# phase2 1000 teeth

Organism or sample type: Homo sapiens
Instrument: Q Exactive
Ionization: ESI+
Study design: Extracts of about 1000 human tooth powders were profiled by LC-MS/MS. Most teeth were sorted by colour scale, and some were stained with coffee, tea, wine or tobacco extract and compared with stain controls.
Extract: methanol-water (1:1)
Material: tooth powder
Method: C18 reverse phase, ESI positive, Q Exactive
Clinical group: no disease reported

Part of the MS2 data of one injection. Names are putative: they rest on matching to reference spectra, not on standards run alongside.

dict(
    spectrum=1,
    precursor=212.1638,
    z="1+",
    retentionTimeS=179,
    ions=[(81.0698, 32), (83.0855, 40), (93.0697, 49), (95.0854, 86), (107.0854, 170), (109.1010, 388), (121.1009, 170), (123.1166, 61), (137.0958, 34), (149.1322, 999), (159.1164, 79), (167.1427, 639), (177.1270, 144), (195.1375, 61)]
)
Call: Ion formula C12H22NO2+; adduct and structure open.
Peaks:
- 195.1375: C12H19O2+
- 177.1270: C12H17O+
- 167.1427: C11H19O+
- 159.1164: C12H15+
- 149.1322: C11H17+
- 123.1166: C9H15+
- 121.1009: C9H13+
- 109.1010: C8H13+
- 107.0854: C8H11+
- 95.0854: C7H11+
- 93.0697: C7H9+

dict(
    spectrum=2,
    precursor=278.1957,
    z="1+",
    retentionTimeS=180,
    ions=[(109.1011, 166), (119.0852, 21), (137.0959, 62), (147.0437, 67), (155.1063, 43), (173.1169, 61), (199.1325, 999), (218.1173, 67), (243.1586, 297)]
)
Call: Likely formula C13H24O5 ([M+NH4]+, ion C13H28NO5+). Likely class: Fatty Acyls.
Ranked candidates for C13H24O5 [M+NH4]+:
- O=CCCCCCCCC(=O)OCCOCCO (in silico) (0.13)
- none of these (0.87)
Peaks:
- 243.1586: C13H23O4+
- 199.1325: C11H19O3+
- 173.1169: C9H17O3+
- 137.0959: C9H13O+
- 109.1011: C8H13+

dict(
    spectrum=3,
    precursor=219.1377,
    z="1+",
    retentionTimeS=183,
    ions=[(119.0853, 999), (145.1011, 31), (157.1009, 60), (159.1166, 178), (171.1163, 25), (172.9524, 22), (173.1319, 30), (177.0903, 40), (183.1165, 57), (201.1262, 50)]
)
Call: Ion formula C14H19O2+; adduct and structure open.
Peaks:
- 201.1262: C14H17O+
- 183.1165: C14H15+
- 159.1166: C12H15+
- 157.1009: C12H13+
- 119.0853: C9H11+

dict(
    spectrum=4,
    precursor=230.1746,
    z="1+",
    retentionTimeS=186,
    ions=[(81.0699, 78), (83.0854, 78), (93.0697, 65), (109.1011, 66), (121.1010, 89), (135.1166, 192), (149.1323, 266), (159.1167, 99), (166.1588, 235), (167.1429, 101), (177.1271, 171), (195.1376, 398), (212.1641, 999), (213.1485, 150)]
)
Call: Likely formula C12H23NO3 ([M+H]+, ion C12H24NO3+). Likely class: Fatty Acyls.
Ranked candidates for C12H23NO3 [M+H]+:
- 12-amino-12-oxododecanoic acid, NC(=O)CCCCCCCCCCC(=O)O (in silico) (0.21)
- none of these (0.79)
Peaks:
- 213.1485: C12H21O3+
- 212.1641: C12H22NO2+
- 195.1376: C12H19O2+
- 177.1271: C12H17O+
- 167.1429: C11H19O+
- 166.1588: C11H20N+
- 159.1167: C12H15+
- 149.1323: C11H17+
- 135.1166: C10H15+
- 121.1010: C9H13+
- 109.1011: C8H13+
- 93.0697: C7H9+
- 83.0854: C6H11+
- 81.0699: C6H9+

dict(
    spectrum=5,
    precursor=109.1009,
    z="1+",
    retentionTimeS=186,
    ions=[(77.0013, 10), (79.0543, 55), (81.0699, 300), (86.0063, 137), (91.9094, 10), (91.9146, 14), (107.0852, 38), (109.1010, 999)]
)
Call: Ion formula C8H13+; adduct and structure open.
Peaks:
- 109.1010: precursor
- 81.0699: C6H9+
- 79.0543: C6H7+

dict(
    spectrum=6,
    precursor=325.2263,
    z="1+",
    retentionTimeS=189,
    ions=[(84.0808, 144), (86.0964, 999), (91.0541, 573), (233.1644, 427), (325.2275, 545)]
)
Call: Putatively Denatonium (C21H29N2O, [M]+): CC[N+](CC)(CC(=O)Nc1c(C)cccc1C)Cc1ccccc1. Class: Carboxylic acids and derivatives.
Peaks:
- 325.2275: precursor
- 233.1644: C14H21N2O+
- 91.0541: C7H7+ benzyl/tropylium
- 86.0964: C5H12N+
- 84.0808: C5H10N+

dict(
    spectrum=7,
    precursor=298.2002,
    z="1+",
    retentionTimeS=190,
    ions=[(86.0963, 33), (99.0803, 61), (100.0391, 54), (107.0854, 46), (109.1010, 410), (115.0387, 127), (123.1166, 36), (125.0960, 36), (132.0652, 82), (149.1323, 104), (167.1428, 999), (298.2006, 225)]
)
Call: Best ion formula, uncertain: C16H28NO4+.
Peaks:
- 298.2006: precursor
- 167.1428: C11H19O+
- 149.1323: C11H17+
- 132.0652: C5H10NO3+
- 115.0387: C5H7O3+
- 109.1010: C8H13+
- 107.0854: C8H11+
- 100.0391: C4H6NO2+
- 99.0803: C6H11O+

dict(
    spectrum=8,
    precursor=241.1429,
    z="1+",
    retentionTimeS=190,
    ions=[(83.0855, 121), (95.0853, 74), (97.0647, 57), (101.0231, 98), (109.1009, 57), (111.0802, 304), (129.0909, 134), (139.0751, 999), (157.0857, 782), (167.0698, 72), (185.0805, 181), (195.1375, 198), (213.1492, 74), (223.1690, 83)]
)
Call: Ion formula C13H21O4+; adduct and structure open.
Peaks:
- 213.1492: C12H21O3+
- 195.1375: C12H19O2+
- 185.0805: C9H13O4+
- 167.0698: C9H11O3+
- 157.0857: C8H13O3+
- 139.0751: C8H11O2+
- 129.0909: C7H13O2+
- 111.0802: C7H11O+
- 109.1009: C8H13+
- 101.0231: C4H5O3+
- 97.0647: C6H9O+
- 95.0853: C7H11+
- 83.0855: C6H11+

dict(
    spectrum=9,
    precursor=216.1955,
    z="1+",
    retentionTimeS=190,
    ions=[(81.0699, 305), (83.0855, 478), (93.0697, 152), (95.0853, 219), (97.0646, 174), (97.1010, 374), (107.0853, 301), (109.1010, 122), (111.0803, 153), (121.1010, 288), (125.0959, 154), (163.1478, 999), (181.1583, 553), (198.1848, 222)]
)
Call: Ion formula C12H26NO2+; adduct and structure open.
Peaks:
- 198.1848: C12H24NO+
- 181.1583: C12H21O+
- 163.1478: C12H19+
- 121.1010: C9H13+
- 111.0803: C7H11O+
- 109.1010: C8H13+
- 107.0853: C8H11+
- 97.1010: C7H13+
- 97.0646: C6H9O+
- 95.0853: C7H11+
- 93.0697: C7H9+
- 83.0855: C6H11+
- 81.0699: C6H9+

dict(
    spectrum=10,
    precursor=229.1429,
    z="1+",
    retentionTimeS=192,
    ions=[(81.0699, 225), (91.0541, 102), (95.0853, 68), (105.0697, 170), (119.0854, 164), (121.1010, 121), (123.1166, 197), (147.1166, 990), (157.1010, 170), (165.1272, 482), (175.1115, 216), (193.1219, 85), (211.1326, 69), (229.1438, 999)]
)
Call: Tentative: FA 12:2;O2 (C12H20O4, [M+H]+). Class: fatty acid.
Peaks:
- 229.1438: precursor
- 193.1219: C12H17O2+
- 175.1115: C12H15O+
- 165.1272: C11H17O+
- 157.1010: C12H13+
- 147.1166: C11H15+
- 123.1166: C9H15+
- 121.1010: C9H13+
- 119.0854: C9H11+
- 105.0697: C8H9+
- 95.0853: C7H11+
- 91.0541: C7H7+
- 81.0699: C6H9+

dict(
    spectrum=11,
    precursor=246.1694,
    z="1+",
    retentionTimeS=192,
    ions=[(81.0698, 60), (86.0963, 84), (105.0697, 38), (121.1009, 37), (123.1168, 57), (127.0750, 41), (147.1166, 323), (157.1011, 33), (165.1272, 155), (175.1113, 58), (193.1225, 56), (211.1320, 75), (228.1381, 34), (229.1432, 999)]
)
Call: Ion formula C12H24NO4+; adduct and structure open. Likely class: Fatty Acyls.
Peaks:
- 229.1432: C12H21O4+
- 211.1320: C12H19O3+
- 193.1225: C12H17O2+
- 175.1113: C12H15O+
- 165.1272: C11H17O+
- 147.1166: C11H15+
- 127.0750: C7H11O2+
- 123.1168: C9H15+
- 81.0698: C6H9+

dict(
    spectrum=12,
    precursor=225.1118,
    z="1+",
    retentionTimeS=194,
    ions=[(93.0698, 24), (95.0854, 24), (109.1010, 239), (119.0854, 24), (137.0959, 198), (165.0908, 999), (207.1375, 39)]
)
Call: Ion formula C12H17O4+; adduct and structure open.
Peaks:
- 165.0908: C10H13O2+
- 137.0959: C9H13O+
- 109.1010: C8H13+

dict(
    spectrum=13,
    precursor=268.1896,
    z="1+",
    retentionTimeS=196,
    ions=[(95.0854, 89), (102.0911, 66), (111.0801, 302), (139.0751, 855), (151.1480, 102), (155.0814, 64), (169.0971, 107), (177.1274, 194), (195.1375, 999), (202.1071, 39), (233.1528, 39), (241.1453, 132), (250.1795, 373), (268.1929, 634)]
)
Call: Unassigned.

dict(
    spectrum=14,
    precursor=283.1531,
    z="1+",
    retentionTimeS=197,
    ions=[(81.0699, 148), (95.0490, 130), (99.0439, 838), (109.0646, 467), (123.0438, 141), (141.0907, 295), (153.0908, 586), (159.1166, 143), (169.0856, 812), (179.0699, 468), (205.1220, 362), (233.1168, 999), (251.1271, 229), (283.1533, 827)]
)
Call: Ion formula C15H23O5+; adduct and structure open.
Peaks:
- 283.1533: precursor
- 251.1271: C14H19O4+
- 233.1168: C14H17O3+
- 205.1220: C13H17O2+
- 179.0699: C10H11O3+
- 169.0856: C9H13O3+
- 159.1166: C12H15+
- 153.0908: C9H13O2+
- 141.0907: C8H13O2+
- 123.0438: C7H7O2+
- 109.0646: C7H9O+
- 99.0439: C5H7O2+
- 95.0490: C6H7O+
- 81.0699: C6H9+

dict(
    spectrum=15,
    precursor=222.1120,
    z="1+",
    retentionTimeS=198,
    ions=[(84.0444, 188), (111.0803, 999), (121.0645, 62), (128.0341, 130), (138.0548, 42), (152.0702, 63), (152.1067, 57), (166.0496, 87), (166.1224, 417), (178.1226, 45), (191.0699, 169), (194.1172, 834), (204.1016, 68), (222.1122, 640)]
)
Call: Ion formula C12H16NO3+; adduct and structure open.
Peaks:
- 222.1122: precursor
- 204.1016: C12H14NO2+
- 194.1172: C11H16NO2+
- 191.0699: C11H11O3+
- 178.1226: C11H16NO+
- 166.1224: C10H16NO+
- 166.0496: C8H8NO3+
- 152.1067: C9H14NO+
- 152.0702: C8H10NO2+
- 138.0548: C7H8NO2+
- 128.0341: C5H6NO3+
- 121.0645: C8H9O+
- 111.0803: C7H11O+
- 84.0444: C4H6NO+

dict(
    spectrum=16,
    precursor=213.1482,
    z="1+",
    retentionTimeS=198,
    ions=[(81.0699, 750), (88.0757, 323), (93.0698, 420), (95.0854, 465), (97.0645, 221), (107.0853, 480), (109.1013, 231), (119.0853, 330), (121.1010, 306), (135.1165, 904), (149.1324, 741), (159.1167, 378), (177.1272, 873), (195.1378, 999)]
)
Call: Ion formula C12H21O3+; adduct and structure open.
Peaks:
- 195.1378: C12H19O2+
- 177.1272: C12H17O+
- 159.1167: C12H15+
- 149.1324: C11H17+
- 135.1165: C10H15+
- 121.1010: C9H13+
- 119.0853: C9H11+
- 109.1013: C8H13+
- 107.0853: C8H11+
- 97.0645: C6H9O+
- 95.0854: C7H11+
- 93.0698: C7H9+
- 81.0699: C6H9+

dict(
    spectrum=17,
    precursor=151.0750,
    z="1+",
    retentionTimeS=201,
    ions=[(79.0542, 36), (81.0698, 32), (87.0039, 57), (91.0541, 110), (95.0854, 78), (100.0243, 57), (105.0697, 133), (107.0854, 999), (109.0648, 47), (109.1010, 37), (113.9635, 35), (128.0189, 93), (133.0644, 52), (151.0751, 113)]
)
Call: Likely formula C9H10O2 ([M+H]+, ion C9H11O2+). Likely class: Benzene and substituted derivatives.
Ranked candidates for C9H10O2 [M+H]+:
- 3,4-Dimethylbenzoic acid, Cc1ccc(C(=O)O)cc1C (0.22)
- Hydrocinnamic acid, O=C(O)CCc1ccccc1 (0.09)
- 3,5-dimethylbenzoic acid, Cc1cc(C)cc(C(=O)O)c1 (0.08)
- 2,3-dimethylbenzoic acid, Cc1cccc(C(=O)O)c1C (0.07)
- 2,4-dimethylbenzoic acid, Cc1ccc(C(=O)O)c(C)c1 (0.05)
- none of these (0.49)
Peaks:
- 151.0751: precursor
- 133.0644: C9H9O+
- 109.0648: C7H9O+
- 107.0854: C8H11+
- 105.0697: C8H9+
- 95.0854: C7H11+
- 91.0541: C7H7+

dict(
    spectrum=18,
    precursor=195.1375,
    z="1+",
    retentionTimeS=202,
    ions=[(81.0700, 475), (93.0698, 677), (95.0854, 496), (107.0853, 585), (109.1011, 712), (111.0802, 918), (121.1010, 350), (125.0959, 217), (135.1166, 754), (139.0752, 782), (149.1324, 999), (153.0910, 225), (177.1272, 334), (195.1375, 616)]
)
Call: Ion formula C12H19O2+; adduct and structure open.
Peaks:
- 195.1375: precursor
- 177.1272: C12H17O+
- 153.0910: C9H13O2+
- 149.1324: C11H17+
- 139.0752: C8H11O2+
- 135.1166: C10H15+
- 125.0959: C8H13O+
- 121.1010: C9H13+
- 111.0802: C7H11O+
- 109.1011: C8H13+
- 107.0853: C8H11+
- 95.0854: C7H11+
- 93.0698: C7H9+
- 81.0700: C6H9+

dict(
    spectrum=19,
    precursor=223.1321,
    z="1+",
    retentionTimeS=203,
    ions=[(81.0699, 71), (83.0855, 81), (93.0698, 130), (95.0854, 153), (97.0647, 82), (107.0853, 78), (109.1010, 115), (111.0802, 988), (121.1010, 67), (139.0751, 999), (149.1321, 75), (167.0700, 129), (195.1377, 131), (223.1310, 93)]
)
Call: Ion formula C13H19O3+; adduct and structure open.
Peaks:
- 223.1310: precursor
- 195.1377: C12H19O2+
- 167.0700: C9H11O3+
- 149.1321: C11H17+
- 139.0751: C8H11O2+
- 121.1010: C9H13+
- 111.0802: C7H11O+
- 109.1010: C8H13+
- 107.0853: C8H11+
- 97.0647: C6H9O+
- 95.0854: C7H11+
- 93.0698: C7H9+
- 83.0855: C6H11+
- 81.0699: C6H9+

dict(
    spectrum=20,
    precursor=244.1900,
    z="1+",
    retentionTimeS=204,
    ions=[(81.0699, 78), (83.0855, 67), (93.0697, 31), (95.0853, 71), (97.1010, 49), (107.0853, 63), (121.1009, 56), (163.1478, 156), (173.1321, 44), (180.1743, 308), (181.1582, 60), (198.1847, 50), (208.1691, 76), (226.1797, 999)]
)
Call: Likely formula C13H25NO3 ([M+H]+, ion C13H26NO3+). Likely class: Fatty Acyls.
Ranked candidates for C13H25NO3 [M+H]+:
- 13-amino-13-oxotridecanoic acid, NC(=O)CCCCCCCCCCCC(=O)O (in silico) (0.21)
- none of these (0.79)
Peaks:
- 226.1797: C13H24NO2+
- 208.1691: C13H22NO+
- 198.1847: C12H24NO+
- 181.1582: C12H21O+
- 180.1743: C12H22N+
- 173.1321: C13H17+
- 163.1478: C12H19+
- 121.1009: C9H13+
- 107.0853: C8H11+
- 97.1010: C7H13+
- 95.0853: C7H11+
- 83.0855: C6H11+
- 81.0699: C6H9+

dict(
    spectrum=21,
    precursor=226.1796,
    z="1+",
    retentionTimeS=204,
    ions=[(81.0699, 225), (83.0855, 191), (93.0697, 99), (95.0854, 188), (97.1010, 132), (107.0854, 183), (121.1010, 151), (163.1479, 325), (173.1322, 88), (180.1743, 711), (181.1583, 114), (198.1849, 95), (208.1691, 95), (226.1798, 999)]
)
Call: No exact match. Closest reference: Brassylic acid, O=C(O)CCCCCCCCCCCC(=O)O ([M+H-H2O]+ 227.1642), shifted by -0.9840 (+HN -O). That gives C13H24NO2+. Most simply O replaced by NH (such as acid to amide), position undetermined. The link is tentative. May be an in-source fragment of 20.
Peaks:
- 226.1798: precursor
- 208.1691: C13H22NO+
- 181.1583: C12H21O+
- 180.1743: C12H22N+
- 173.1322: C13H17+
- 163.1479: C12H19+
- 121.1010: C9H13+
- 107.0854: C8H11+
- 97.1010: C7H13+
- 95.0854: C7H11+
- 93.0697: C7H9+
- 83.0855: C6H11+
- 81.0699: C6H9+

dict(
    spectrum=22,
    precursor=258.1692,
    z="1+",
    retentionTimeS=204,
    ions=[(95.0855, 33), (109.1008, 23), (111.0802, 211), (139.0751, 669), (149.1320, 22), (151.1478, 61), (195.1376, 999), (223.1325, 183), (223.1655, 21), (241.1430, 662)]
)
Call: Ion formula C13H24NO4+; adduct and structure open.
Peaks:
- 241.1430: C13H21O4+
- 223.1325: C13H19O3+
- 195.1376: C12H19O2+
- 151.1478: C11H19+
- 139.0751: C8H11O2+
- 111.0802: C7H11O+

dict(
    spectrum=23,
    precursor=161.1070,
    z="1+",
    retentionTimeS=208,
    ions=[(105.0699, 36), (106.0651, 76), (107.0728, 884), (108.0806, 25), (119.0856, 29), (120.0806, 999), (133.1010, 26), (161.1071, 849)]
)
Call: Ion formula C10H13N2+; adduct and structure open. Likely class: Organonitrogen compounds.
Peaks:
- 161.1071: precursor
- 120.0806: C8H10N+
- 107.0728: C7H9N+•
- 106.0651: C7H8N+

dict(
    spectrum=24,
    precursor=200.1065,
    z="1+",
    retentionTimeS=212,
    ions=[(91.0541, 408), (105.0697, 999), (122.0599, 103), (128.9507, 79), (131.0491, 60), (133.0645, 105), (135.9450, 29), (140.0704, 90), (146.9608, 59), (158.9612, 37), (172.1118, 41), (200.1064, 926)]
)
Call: Likely formula C13H13NO ([M+H]+, ion C13H14NO+).
Ranked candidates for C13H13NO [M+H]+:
- 3-phenyl-1-(1H-pyrrol-2-yl)propan-1-one, O=C(CCc1ccccc1)c1ccc[nH]1 (0.33)
- 3-Phenyl-1-(pyrrol-1-yl)propan-1-one, O=C(CCc1ccccc1)n1cccc1 (0.04)
- none of these (0.63)
Peaks:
- 200.1064: precursor
- 172.1118: C12H14N+
- 133.0645: C9H9O+
- 131.0491: C9H7O+
- 122.0599: C7H8NO+
- 105.0697: C8H9+
- 91.0541: C7H7+

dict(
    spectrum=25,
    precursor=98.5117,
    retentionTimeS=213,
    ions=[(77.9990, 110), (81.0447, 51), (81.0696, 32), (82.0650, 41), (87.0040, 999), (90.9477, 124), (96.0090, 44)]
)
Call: Unassigned.

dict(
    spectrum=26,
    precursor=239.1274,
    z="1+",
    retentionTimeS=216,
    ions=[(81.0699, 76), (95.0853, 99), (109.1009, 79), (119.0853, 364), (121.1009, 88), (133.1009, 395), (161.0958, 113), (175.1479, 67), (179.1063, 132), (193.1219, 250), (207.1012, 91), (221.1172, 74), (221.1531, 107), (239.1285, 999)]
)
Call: Likely formula C13H18O4 ([M+H]+, ion C13H19O4+).
Ranked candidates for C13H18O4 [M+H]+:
- 3-methoxycarbonyladamantane-1-carboxylic acid, COC(=O)C12CC3CC(CC(C(=O)O)(C3)C1)C2 (0.08)
- 3-(carboxymethyl)adamantane-1-carboxylic acid, O=C(O)CC12CC3CC(C1)CC(C(=O)O)(C3)C2 (0.04)
- 2-methoxycarbonyladamantane-2-carboxylic acid, COC(=O)C1(C(=O)O)C2CC3CC(C2)CC1C3 (0.03)
- COC(=O)C12CC3CC(C)(CC(C1)C(=O)O3)C2 (0.03)
- CC(=O)C12OC3CCCC(C)C3(C)C1OC2=O (0.03)
- none of these (0.79)
Peaks:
- 239.1285: precursor
- 221.1172: C13H17O3+
- 207.1012: C12H15O3+
- 193.1219: C12H17O2+
- 179.1063: C11H15O2+
- 161.0958: C11H13O+
- 133.1009: C10H13+
- 121.1009: C9H13+
- 119.0853: C9H11+
- 109.1009: C8H13+
- 95.0853: C7H11+
- 81.0699: C6H9+

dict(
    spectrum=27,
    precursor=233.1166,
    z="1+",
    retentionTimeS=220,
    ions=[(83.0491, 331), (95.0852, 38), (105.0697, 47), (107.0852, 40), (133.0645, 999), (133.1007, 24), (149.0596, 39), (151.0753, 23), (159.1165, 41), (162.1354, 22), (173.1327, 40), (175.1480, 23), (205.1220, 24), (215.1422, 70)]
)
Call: Ion formula C14H17O3+; adduct and structure open.
Peaks:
- 159.1165: C12H15+
- 133.0645: C9H9O+
- 105.0697: C8H9+
- 83.0491: C5H7O+

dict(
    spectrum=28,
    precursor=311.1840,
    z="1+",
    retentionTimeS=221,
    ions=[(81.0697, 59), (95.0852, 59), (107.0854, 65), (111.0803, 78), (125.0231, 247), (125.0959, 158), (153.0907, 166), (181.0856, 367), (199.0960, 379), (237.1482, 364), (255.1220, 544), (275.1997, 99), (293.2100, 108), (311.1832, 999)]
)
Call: The ion is best explained as C17H27O5+.
Peaks:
- 311.1832: precursor
- 255.1220: C13H19O5+
- 237.1482: C14H21O3+
- 199.0960: C10H15O4+
- 181.0856: C10H13O3+
- 153.0907: C9H13O2+
- 125.0959: C8H13O+
- 125.0231: C6H5O3+
- 111.0803: C7H11O+
- 107.0854: C8H11+
- 95.0852: C7H11+
- 81.0697: C6H9+

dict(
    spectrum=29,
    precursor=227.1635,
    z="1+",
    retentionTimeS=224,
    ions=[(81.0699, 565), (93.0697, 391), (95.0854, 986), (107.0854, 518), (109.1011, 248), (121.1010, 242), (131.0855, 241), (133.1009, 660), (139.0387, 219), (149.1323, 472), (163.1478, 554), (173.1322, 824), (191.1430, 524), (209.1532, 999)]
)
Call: Ion formula C13H23O3+; adduct and structure open.
Peaks:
- 209.1532: C13H21O2+
- 191.1430: C13H19O+
- 173.1322: C13H17+
- 163.1478: C12H19+
- 149.1323: C11H17+
- 133.1009: C10H13+
- 131.0855: C10H11+
- 121.1010: C9H13+
- 109.1011: C8H13+
- 107.0854: C8H11+
- 95.0854: C7H11+
- 93.0697: C7H9+
- 81.0699: C6H9+

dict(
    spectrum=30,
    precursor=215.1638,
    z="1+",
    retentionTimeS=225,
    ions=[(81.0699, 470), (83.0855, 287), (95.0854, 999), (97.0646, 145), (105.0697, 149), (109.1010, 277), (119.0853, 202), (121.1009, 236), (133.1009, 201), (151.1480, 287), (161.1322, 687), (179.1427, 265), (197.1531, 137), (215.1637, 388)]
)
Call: Level 3: related to the [M+H]+ ion of 3-Hydroxydecanoic acid, CCCCCCCC(O)CC(=O)O, with +C2H2 (+26.0157 Da). Formula C12H22O3, [M+H]+. Reads as C2H2 more (two carbons and a double bond). The formula is firmer than the structure.
Peaks:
- 215.1637: precursor
- 179.1427: C12H19O+
- 161.1322: C12H17+
- 133.1009: C10H13+
- 121.1009: C9H13+
- 119.0853: C9H11+
- 109.1010: C8H13+
- 105.0697: C8H9+
- 97.0646: C6H9O+
- 95.0854: C7H11+
- 83.0855: C6H11+
- 81.0699: C6H9+

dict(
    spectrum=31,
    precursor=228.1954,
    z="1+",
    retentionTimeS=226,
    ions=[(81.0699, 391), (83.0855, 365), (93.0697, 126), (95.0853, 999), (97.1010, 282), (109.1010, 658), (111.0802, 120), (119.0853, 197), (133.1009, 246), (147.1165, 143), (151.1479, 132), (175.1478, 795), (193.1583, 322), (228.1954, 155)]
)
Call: Ion formula C13H26NO2+; adduct and structure open. Likely class: Fatty Acyls.
Peaks:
- 228.1954: precursor
- 193.1583: C13H21O+
- 175.1478: C13H19+
- 151.1479: C11H19+
- 147.1165: C11H15+
- 133.1009: C10H13+
- 119.0853: C9H11+
- 111.0802: C7H11O+
- 109.1010: C8H13+
- 97.1010: C7H13+
- 95.0853: C7H11+
- 93.0697: C7H9+
- 83.0855: C6H11+
- 81.0699: C6H9+

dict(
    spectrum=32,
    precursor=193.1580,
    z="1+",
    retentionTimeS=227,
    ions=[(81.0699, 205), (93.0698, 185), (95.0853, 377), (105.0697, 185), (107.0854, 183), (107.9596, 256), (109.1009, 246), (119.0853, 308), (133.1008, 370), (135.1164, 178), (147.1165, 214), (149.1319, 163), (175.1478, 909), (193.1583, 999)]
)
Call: Ion formula C13H21O+; adduct and structure open. May be an in-source fragment. Possibly an in-source product of 31.
Peaks:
- 193.1583: precursor
- 175.1478: C13H19+
- 149.1319: C11H17+
- 147.1165: C11H15+
- 135.1164: C10H15+
- 133.1008: C10H13+
- 119.0853: C9H11+
- 109.1009: C8H13+
- 107.0854: C8H11+
- 105.0697: C8H9+
- 95.0853: C7H11+
- 93.0698: C7H9+
- 81.0699: C6H9+

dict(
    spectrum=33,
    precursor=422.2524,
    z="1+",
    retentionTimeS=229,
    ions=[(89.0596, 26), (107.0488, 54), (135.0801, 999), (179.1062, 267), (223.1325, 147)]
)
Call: Ion formula C23H36NO6+; adduct and structure open. Likely class: Benzene and substituted derivatives.
Peaks:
- 223.1325: C13H19O3+
- 179.1062: C11H15O2+
- 135.0801: C9H11O+
- 107.0488: C7H7O+
